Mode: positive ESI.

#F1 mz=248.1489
60.0810 10 C3H10N+ (loss of C8H12O5)
72.0808 4
85.0283 100 C4H5O2+ (loss of C7H17NO3)
86.0963 9 C5H12N+ (loss of C6H10O5)
87.0996 5
98.0963 4 C6H12N+ (loss of C5H10O5)
103.0389 13 C4H7O3+ (loss of C7H15NO2)
189.0756 7 C8H13O5+ (loss of C3H9N)
230.1386 8 C11H20NO4+ (loss of H2O)
248.1492 70 C11H22NO5+ precursor
Interpretation: [M+H]+ of CAR 4:0;O, C11H21NO5 (rule-based lipid annotation). Retention 0.5 min.

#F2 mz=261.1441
55.0545 11 C4H7+
72.0807 100 C4H10N+ (loss of C7H11NO5)
84.0443 39 C4H6NO+ (loss of C7H15NO4)
86.0962 30 C5H12N+ (loss of C6H9NO5)
116.0704 20 C5H10NO2+ (loss of C6H11NO3)
130.0497 14 C5H8NO3+ (loss of C6H13NO2)
132.1017 11
162.0758 66 C6H12NO4+ (loss of C5H9NO)
243.1341 9
261.1452 22 C11H21N2O5+ precursor
Interpretation: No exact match. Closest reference: Val-Glu, CC(C)C(N)C(=O)NC(CCC(=O)O)C(=O)O ([M+H]+ 247.1288), shifted by +14.0157 (+CH2). Ion C11H21N2O5+, neutral C11H20N2O5. The link is tentative. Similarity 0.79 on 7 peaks. Retention 0.7 min.

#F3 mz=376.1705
70.0651 53 C4H8N+
72.0808 42 C4H10N+
84.0443 43 C4H6NO+
84.0807 28 C5H10N+
86.0963 91 C5H12N+
90.0549 23 C3H8NO2+
136.0615 21
148.0601 31 C5H10NO4+
201.1232 100 C9H17N2O3+ (loss of C6H9NO5)
229.1179 31 C10H17N2O4+ (loss of C5H9NO4)
Interpretation: Likely formula C15H25N3O8 ([M+H]+, ion C15H26N3O8+). Confidence 0.95. Retention 0.9 min.
Possible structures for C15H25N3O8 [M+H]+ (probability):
  Asp-Ile-Glu, CCC(C)C(NC(=O)C(N)CC(=O)O)C(=O)NC(CCC(=O)O)C(=O)O: 7%
  Asp-Leu-Glu, CC(C)CC(NC(=O)C(N)CC(=O)O)C(=O)NC(CCC(=O)O)C(=O)O: 5%
  something else: 88%

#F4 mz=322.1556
56.0497 30 C3H6N+
60.0445 66 C2H6NO+
70.0651 43 C4H8N+
72.0807 48 C4H10N+
86.0963 30 C5H12N+
110.0711 100 C5H8N3+
113.0707 34 C5H9N2O+
116.0704 28 C5H10NO2+
120.0806 43 C8H10N+
126.0549 26
Interpretation: Formula C16H20FN3O3 ([M+H]+), rings plus double bonds: 8. No structure assigned. Retention 1.2 min.

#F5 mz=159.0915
55.9346 25
72.9371 8
115.0541 8 C9H7+ (loss of CH4N2)
117.0571 9 C8H7N+•
128.9506 20
130.0650 20 C9H8N+ (loss of CH3N)
132.0806 81 C9H10N+ (loss of HCN)
135.9453 11
142.0649 15 C10H8N+ (loss of NH3)
159.0914 100 C10H11N2+ precursor
Interpretation: Composition C10H11N2+; not identified further. Confidence 1.00. Retention 1.3 min.
Possible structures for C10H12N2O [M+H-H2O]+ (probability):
  2-amino-1-(1H-indol-3-yl)ethanol, NCC(O)c1c[nH]c2ccccc12: 11%
  something else: 89%

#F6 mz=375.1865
70.0651 42 C4H8N+
72.0807 51 C4H10N+
84.0443 81 C4H6NO+
84.0807 40 C5H10N+
86.0963 100 C5H12N+
102.0549 27 C4H8NO2+
129.1021 27 C6H13N2O+
132.1016 26 C6H14NO2+
216.0973 21 C8H14N3O4+ (loss of C7H13NO3)
244.0922 41 C9H14N3O5+ (loss of C6H13NO2)
Interpretation: Likely formula C15H26N4O7 ([M+H]+, ion C15H27N4O7+). Confidence 0.77. Retention 1.5 min.
Possible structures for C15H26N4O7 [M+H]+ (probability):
  Gln-Asp-Ile, CCC(C)C(NC(=O)C(CC(=O)O)NC(=O)C(N)CCC(N)=O)C(=O)O: 7%
  Asn-Glu-Ile, CCC(C)C(NC(=O)C(CCC(=O)O)NC(=O)C(N)CC(N)=O)C(=O)O: 3%
  something else: 90%

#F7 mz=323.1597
70.0652 7 C4H8N+
72.0807 5 C4H10N+
84.0807 5 C5H10N+
86.0963 8 C5H12N+
144.0806 100 C10H10N+ (loss of C6H13NO5)
156.0805 6 C11H10N+ (loss of C5H13NO5)
185.1072 9 C12H13N2+ (loss of C4H10O5)
276.1234 10 C15H18NO4+ (loss of CH5NO)
305.1494 25 C16H21N2O4+ (loss of H2O)
323.1598 14 C16H23N2O5+ precursor
Interpretation: Likely formula C16H22N2O5 ([M+H]+, ion C16H23N2O5+). Confidence 0.98. Retention 1.7 min.

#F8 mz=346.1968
70.0651 24 C4H8N+
72.0807 64 C4H10N+
84.0807 11 C5H10N+
86.0962 100 C5H12N+
185.1645 10 C10H21N2O+ (loss of C5H7NO5)
187.1075 31 C8H15N2O3+ (loss of C7H13NO3)
187.1436 20 C9H19N2O2+ (loss of C6H9NO4)
199.1802 12 C11H23N2O+ (loss of C4H5NO5)
201.1232 10 C9H17N2O3+ (loss of C6H11NO3)
215.1025 17 C9H15N2O4+ (loss of C6H13NO2)
Interpretation: Likely formula C15H27N3O6 ([M+H]+, ion C15H28N3O6+). Class: Polypeptides. Confidence 0.97. Retention 2.3 min.
Possible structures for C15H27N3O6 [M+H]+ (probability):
  Val-Asp-Ile, CCC(C)C(NC(=O)C(CC(=O)O)NC(=O)C(N)C(C)C)C(=O)O: 16%
  something else: 84%

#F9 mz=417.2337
69.0699 5 C5H9+
70.0651 21 C4H8N+
72.0807 12 C4H10N+
84.0807 6 C5H10N+
86.0963 100 C5H12N+
116.0704 5 C5H10NO2+
120.0806 5 C8H10N+
143.1177 4 C7H15N2O+
201.1234 5 C9H17N2O3+
286.1389 6 C12H20N3O5+ (loss of C6H13NO2)
Interpretation: Likely formula C18H32N4O7 ([M+H]+, ion C18H33N4O7+). Confidence 0.94. Retention 2.3 min.

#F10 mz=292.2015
72.0807 61 C4H10N+
86.0962 3
112.1118 4 C7H14N+ (loss of C9H12N2O2)
119.0489 11 C8H7O+ (loss of C8H19N3O)
147.0437 100 C9H7O2+ (loss of C7H19N3)
204.1015 79 C12H14NO2+ (loss of C4H12N2)
221.1280 11 C12H17N2O2+ (loss of C4H9N)
275.1749 24 C16H23N2O2+ (loss of NH3)
292.2013 69 C16H26N3O2+ precursor
Interpretation: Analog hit: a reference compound | NCCCCNCCCNC(=O)C=Cc1ccccc1 | [M+H]+ | delta +15.9949 | +O. Formula C16H25N3O2, [M+H]+. Reads as an extra oxygen (hydroxylated or oxidized form). Treat the relationship as a lead only. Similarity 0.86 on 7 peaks. Retention 2.4 min.

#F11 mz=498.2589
70.0651 15
72.0807 20
86.0963 9
117.0333 19
145.0282 64 C9H5O2+
149.0595 7
177.0543 100 C10H9O3+
234.1121 39 C13H16NO3+
322.2119 27 C17H28N3O3+ (loss of C10H8O3)
498.2590 52 C27H36N3O6+ precursor
Interpretation: Formula C27H35N3O6, ion [M+H]+. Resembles Di-feruloyl-spermidine (COc1cc(C=CC(=O)NCCCCNCCCNC(=O)C=Cc2ccc(O)c(OC)c2)ccc1O) but not peak for peak; possibly an isomer. Compound class: Benzenoids > Phenols. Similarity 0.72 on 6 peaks. Retention 2.4 min.

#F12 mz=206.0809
118.0649 100 C8H8N+ (*c1c[nH]c2ccccc12)
130.0649 71 C9H8N+ indolylmethyl (quinolinium)
132.0806 23 C9H10N+ (*Cc1c[nH]c2ccccc12)
144.0806 15 C10H10N+ (loss of CH2O3)
146.0598 50 C9H8NO+ (loss of C2H4O2)
160.0754 63 C10H10NO+ (loss of CH2O2)
170.0597 39 C11H8NO+ (loss of 2 H2O)
188.0703 67 C11H10NO2+ (loss of H2O)
189.0738 13
206.0808 52 C11H12NO3+ precursor
Interpretation: Putatively Indolelactic acid (C11H11NO3, [M+H]+): O=C(O)C(O)Cc1c[nH]c2ccccc12. Belongs to Organoheterocyclic compounds / Indoles and derivatives. Retention 2.4 min.

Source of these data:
Sample origin: Mus musculus
Mass spectrometer: Q Exactive
Preparation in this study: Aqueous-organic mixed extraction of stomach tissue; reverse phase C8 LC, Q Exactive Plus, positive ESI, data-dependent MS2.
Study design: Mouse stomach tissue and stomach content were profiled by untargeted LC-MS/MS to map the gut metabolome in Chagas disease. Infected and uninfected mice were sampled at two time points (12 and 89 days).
This injection: time: 89 days; health: Chagas disease (infected); stomach position: right; method: C8 reverse phase, positive ESI, Q Exactive Plus, ddMS2; material: stomach tissue
Data set: Mice GIMap Stomach Positive
